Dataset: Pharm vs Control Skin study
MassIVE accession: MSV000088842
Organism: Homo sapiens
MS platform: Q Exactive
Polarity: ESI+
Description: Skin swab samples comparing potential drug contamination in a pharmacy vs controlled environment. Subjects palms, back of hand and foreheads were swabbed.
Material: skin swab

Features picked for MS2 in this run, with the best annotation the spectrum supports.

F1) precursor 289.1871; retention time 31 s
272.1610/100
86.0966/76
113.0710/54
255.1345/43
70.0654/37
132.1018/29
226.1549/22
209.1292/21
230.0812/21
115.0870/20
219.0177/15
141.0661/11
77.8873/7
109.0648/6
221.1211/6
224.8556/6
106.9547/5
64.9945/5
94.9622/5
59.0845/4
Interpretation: Ion C12H25N4O4+, likely [M+H]+ of C12H24N4O4; structure open. (p = 0.98).
Fragment ions: 70.0654 = C4H8N+ | 86.0966 = C5H12N+ | 109.0648 = C7H9O+ | 113.0710 = C5H9N2O+ | 115.0870 = C5H11N2O+ | 132.1018 = C6H14NO2+ | 141.0661 = C6H9N2O2+ | 209.1292 = C11H17N2O2+ | 226.1549 = C11H20N3O2+ | 272.1610 = C12H22N3O4+
Chance of each structure for C12H24N4O4 [M+H]+: CCC(C)C(NC(=O)C(N)CCCNC(N)=O)C(=O)O (in silico) 8% | CC(C)CC(NC(=O)C(N)CCCNC(N)=O)C(=O)O (in silico) 5% | other 87%

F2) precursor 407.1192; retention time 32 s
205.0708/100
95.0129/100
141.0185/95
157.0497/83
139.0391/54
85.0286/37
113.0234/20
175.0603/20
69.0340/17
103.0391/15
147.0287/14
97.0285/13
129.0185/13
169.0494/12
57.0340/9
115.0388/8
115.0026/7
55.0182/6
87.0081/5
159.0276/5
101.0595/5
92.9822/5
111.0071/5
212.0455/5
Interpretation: Ion C16H23O12+; neutral C16H22O12, RDBE 6; structure open.
Fragment ions: 55.0182 = C3H3O+ | 57.0340 = C3H5O+ | 69.0340 = C4H5O+ | 85.0286 = C4H5O2+ | 87.0081 = C3H3O3+ | 92.9822 = CHO5+ | 95.0129 = C5H3O2+ | 97.0285 = C5H5O2+ | 101.0595 = C5H9O2+ | 103.0391 = C4H7O3+ | 111.0071 = C5H3O3+ | 113.0234 = C5H5O3+ | 115.0026 = C4H3O4+ | 115.0388 = C5H7O3+ | 129.0185 = C5H5O4+ | 139.0391 = C7H7O3+ | 141.0185 = C6H5O4+ | 147.0287 = C5H7O5+ | 157.0497 = C7H9O4+ | 169.0494 = C8H9O4+ | 175.0603 = C7H11O5+ | 205.0708 = C8H13O6+

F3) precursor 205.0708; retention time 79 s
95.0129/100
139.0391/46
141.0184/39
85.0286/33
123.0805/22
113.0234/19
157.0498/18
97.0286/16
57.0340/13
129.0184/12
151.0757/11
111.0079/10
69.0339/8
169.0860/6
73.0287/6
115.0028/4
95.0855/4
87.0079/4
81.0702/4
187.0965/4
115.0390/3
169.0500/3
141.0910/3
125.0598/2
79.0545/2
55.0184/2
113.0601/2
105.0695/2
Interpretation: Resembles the [M+H]+ spectrum of ascorbic acid (OCC(O)c1oc(O)c(O)c1O, m/z 177.0394); the precursor differs by +C2H4. Ion C8H13O6+, neutral C8H12O6. The formula is firmer than the structure.
Fragment ions: 55.0184 = C3H3O+ | 57.0340 = C3H5O+ | 69.0339 = C4H5O+ | 73.0287 = C3H5O2+ | 85.0286 = C4H5O2+ | 95.0129 = C5H3O2+ | 97.0286 = C5H5O2+ | 111.0079 = C5H3O3+ | 113.0234 = C5H5O3+ | 113.0601 = C6H9O2+ | 125.0598 = C7H9O2+ | 129.0184 = C5H5O4+ | 139.0391 = C7H7O3+ | 141.0184 = C6H5O4+ | 157.0498 = C7H9O4+ | 169.0500 = C8H9O4+

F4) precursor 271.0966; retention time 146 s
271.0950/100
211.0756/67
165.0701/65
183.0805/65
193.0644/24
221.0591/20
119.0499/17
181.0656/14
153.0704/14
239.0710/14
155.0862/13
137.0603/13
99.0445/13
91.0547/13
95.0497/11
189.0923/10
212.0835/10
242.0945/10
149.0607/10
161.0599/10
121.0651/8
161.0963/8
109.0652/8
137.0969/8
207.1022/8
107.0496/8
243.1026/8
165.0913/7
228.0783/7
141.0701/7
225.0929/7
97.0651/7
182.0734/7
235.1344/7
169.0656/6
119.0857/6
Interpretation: No annotation.

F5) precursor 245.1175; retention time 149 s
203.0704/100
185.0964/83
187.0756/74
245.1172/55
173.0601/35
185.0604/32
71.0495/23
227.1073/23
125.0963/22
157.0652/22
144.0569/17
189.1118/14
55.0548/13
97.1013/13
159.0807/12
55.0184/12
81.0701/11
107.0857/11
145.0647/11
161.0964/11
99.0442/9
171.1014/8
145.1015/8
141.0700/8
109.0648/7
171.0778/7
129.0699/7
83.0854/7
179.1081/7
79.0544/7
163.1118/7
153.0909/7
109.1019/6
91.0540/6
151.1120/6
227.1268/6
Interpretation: The ion is C15H17O3+. (p = 0.99).
Fragment ions: 55.0184 = C3H3O+ | 55.0548 = C4H7+ | 71.0495 = C4H7O+ | 79.0544 = C6H7+ | 81.0701 = C6H9+ | 83.0854 = C6H11+ | 91.0540 = C7H7+ | 97.1013 = C7H13+ | 99.0442 = C5H7O2+ | 107.0857 = C8H11+ | 109.0648 = C7H9O+ | 109.1019 = C8H13+ | 125.0963 = C8H13O+ | 129.0699 = C10H9+ | 141.0700 = C11H9+ | 144.0569 = C10H8O+• | 145.0647 = C10H9O+ | 145.1015 = C11H13+ | 153.0909 = C9H13O2+ | 157.0652 = C11H9O+ | 159.0807 = C11H11O+ | 161.0964 = C11H13O+ | 163.1118 = C11H15O+ | 173.0601 = C11H9O2+ | 185.0604 = C12H9O2+ | 185.0964 = C13H13O+ | 187.0756 = C12H11O2+ | 203.0704 = C12H11O3+ | 227.1073 = C15H15O2+ | 245.1172 = precursor

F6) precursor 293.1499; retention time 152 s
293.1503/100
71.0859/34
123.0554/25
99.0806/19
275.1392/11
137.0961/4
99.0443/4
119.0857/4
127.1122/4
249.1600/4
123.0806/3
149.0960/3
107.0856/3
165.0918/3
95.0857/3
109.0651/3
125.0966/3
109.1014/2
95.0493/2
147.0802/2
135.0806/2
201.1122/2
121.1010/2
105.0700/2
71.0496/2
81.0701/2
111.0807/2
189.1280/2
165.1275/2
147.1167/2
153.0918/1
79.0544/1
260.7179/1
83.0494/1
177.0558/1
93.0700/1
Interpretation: Ion formula probably C15H21N2O4+. (p = 0.87).
Fragment ions: 71.0496 = C4H7O+ | 71.0859 = C5H11+ | 79.0544 = C6H7+ | 81.0701 = C6H9+ | 95.0493 = C6H7O+ | 95.0857 = C7H11+ | 99.0443 = C5H7O2+ | 99.0806 = C6H11O+ | 105.0700 = C8H9+ | 107.0856 = C8H11+ | 109.0651 = C7H9O+ | 109.1014 = C8H13+ | 111.0807 = C7H11O+ | 119.0857 = C9H11+ | 121.1010 = C9H13+ | 123.0554 = C6H7N2O+ | 125.0966 = C8H13O+ | 127.1122 = C8H15O+ | 135.0806 = C9H11O+ | 137.0961 = C9H13O+ | 147.0802 = C10H11O+ | 147.1167 = C11H15+ | 149.0960 = C10H13O+ | 153.0918 = C9H13O2+ | 165.0918 = C10H13O2+ | 165.1275 = C11H17O+ | 189.1280 = C13H17O+ | 201.1122 = C10H17O4+ | 249.1600 = C14H21N2O2+ | 275.1392 = C15H19N2O3+ | 293.1503 = precursor

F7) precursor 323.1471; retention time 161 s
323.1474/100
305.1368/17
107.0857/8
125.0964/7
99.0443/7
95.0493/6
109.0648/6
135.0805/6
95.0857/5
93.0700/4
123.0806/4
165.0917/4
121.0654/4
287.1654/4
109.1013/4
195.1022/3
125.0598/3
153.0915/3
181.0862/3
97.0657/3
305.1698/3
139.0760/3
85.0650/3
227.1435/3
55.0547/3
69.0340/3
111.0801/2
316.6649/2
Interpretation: Ion C15H24NaO6+, likely [M+Na]+ of C15H24O6; structure open. (p = 0.93).
Fragment ions: 55.0547 = C4H7+ | 69.0340 = C4H5O+ | 85.0650 = C5H9O+ | 93.0700 = C7H9+ | 95.0493 = C6H7O+ | 95.0857 = C7H11+ | 97.0657 = C6H9O+ | 99.0443 = C5H7O2+ | 107.0857 = C8H11+ | 109.0648 = C7H9O+ | 109.1013 = C8H13+ | 111.0801 = C7H11O+ | 121.0654 = C8H9O+ | 125.0598 = C7H9O2+ | 125.0964 = C8H13O+ | 135.0805 = C9H11O+ | 139.0760 = C8H11O2+ | 153.0915 = C9H13O2+ | 165.0917 = C10H13O2+ | 181.0862 = C10H13O3+ | 195.1022 = C11H15O3+ | 305.1368 = C15H22NaO5+ | 323.1474 = precursor

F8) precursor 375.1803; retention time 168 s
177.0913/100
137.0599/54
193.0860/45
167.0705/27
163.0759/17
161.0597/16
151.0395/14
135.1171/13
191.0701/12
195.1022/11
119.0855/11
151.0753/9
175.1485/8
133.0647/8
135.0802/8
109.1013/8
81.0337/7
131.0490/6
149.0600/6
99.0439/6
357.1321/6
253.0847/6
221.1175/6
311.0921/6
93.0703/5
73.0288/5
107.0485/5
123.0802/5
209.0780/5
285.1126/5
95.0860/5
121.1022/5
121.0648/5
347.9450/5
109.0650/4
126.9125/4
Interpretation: The ion is C21H27O6+. (p = 1.00).
Fragment ions: 73.0288 = C3H5O2+ | 81.0337 = C5H5O+ | 93.0703 = C7H9+ | 95.0860 = C7H11+ | 99.0439 = C5H7O2+ | 107.0485 = C7H7O+ | 109.0650 = C7H9O+ | 109.1013 = C8H13+ | 119.0855 = C9H11+ | 121.0648 = C8H9O+ | 121.1022 = C9H13+ | 131.0490 = C9H7O+ | 133.0647 = C9H9O+ | 135.0802 = C9H11O+ | 135.1171 = C10H15+ | 137.0599 = C8H9O2+ | 149.0600 = C9H9O2+ | 151.0395 = C8H7O3+ | 151.0753 = C9H11O2+ | 161.0597 = C10H9O2+ | 163.0759 = C10H11O2+ | 167.0705 = C9H11O3+ | 175.1485 = C13H19+ | 177.0913 = C11H13O2+ | 191.0701 = C11H11O3+ | 193.0860 = C11H13O3+ | 195.1022 = C11H15O3+ | 221.1175 = C13H17O3+ | 285.1126 = C17H17O4+

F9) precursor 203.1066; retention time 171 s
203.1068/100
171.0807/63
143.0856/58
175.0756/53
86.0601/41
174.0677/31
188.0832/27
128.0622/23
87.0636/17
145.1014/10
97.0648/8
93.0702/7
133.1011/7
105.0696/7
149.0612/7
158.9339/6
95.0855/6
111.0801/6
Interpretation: The ion is C13H15O2+. (p = 0.99).
Fragment ions: 93.0702 = C7H9+ | 95.0855 = C7H11+ | 97.0648 = C6H9O+ | 105.0696 = C8H9+ | 111.0801 = C7H11O+ | 128.0622 = C10H8+• | 133.1011 = C10H13+ | 143.0856 = C11H11+ | 145.1014 = C11H13+ | 171.0807 = C12H11O+ | 174.0677 = C11H10O2+• | 175.0756 = C11H11O2+ | 188.0832 = C12H12O2+• | 203.1068 = precursor

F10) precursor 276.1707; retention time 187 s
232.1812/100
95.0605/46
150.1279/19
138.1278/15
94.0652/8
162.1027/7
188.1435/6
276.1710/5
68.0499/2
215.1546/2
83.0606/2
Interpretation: The ion is C15H22N3O2+. (p = 0.95).
Fragment ions: 94.0652 = C6H8N+ | 95.0605 = C5H7N2+ | 138.1278 = C9H16N+ | 150.1279 = C10H16N+ | 162.1027 = C9H12N3+ | 188.1435 = C13H18N+ | 232.1812 = C14H22N3+ | 276.1710 = precursor
Chance of each structure for C15H21N3O2 [M+H]+: CCCCCc1cccn1C(Cc1cnc[nH]1)C(=O)O (in silico) 12% | other 88%

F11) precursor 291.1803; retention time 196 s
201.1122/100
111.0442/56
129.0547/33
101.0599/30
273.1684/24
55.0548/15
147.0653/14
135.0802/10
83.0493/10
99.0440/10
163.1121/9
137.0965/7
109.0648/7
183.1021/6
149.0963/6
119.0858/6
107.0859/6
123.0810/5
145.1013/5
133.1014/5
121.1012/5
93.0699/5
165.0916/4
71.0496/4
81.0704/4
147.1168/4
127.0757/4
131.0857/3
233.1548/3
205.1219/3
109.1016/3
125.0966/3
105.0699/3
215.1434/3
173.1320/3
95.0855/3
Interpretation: Ion C14H27O6+, likely [M+H]+ of C14H26O6; structure open. Likely class: Fatty Acyls. (p = 0.95).
Fragment ions: 55.0548 = C4H7+ | 83.0493 = C5H7O+ | 93.0699 = C7H9+ | 99.0440 = C5H7O2+ | 101.0599 = C5H9O2+ | 107.0859 = C8H11+ | 109.0648 = C7H9O+ | 111.0442 = C6H7O2+ | 119.0858 = C9H11+ | 121.1012 = C9H13+ | 129.0547 = C6H9O3+ | 133.1014 = C10H13+ | 135.0802 = C9H11O+ | 137.0965 = C9H13O+ | 145.1013 = C11H13+ | 147.0653 = C6H11O4+ | 149.0963 = C10H13O+ | 163.1121 = C11H15O+ | 201.1122 = C10H17O4+
Chance of each structure for C14H26O6 [M+H]+: AA-BD2 linear, O=C(CCCCC(=O)OCCCCO)OCCCCO 11% | bis(3-hydroxybutyl) hexanedioate, CC(O)CCOC(=O)CCCCC(=O)OCCC(C)O 6% | bis(3-hydroxy-2-methylpropyl) hexanedioate, CC(CO)COC(=O)CCCCC(=O)OCC(C)CO 3% | other 80%

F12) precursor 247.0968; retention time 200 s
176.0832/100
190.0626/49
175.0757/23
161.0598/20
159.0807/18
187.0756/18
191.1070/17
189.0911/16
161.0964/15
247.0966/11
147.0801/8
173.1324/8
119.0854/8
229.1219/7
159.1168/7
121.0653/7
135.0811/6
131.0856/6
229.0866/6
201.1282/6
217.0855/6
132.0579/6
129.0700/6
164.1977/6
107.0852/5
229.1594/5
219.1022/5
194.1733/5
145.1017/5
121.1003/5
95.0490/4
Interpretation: The ion is C14H15O4+. (p = 0.99).
Fragment ions: 95.0490 = C6H7O+ | 107.0852 = C8H11+ | 119.0854 = C9H11+ | 121.0653 = C8H9O+ | 129.0700 = C10H9+ | 131.0856 = C10H11+ | 135.0811 = C9H11O+ | 145.1017 = C11H13+ | 147.0801 = C10H11O+ | 159.0807 = C11H11O+ | 159.1168 = C12H15+ | 161.0598 = C10H9O2+ | 161.0964 = C11H13O+ | 175.0757 = C11H11O2+ | 176.0832 = C11H12O2+• | 187.0756 = C12H11O2+ | 189.0911 = C12H13O2+ | 190.0626 = C11H10O3+• | 191.1070 = C12H15O2+ | 217.0855 = C13H13O3+ | 219.1022 = C13H15O3+ | 229.0866 = C14H13O3+ | 247.0966 = precursor
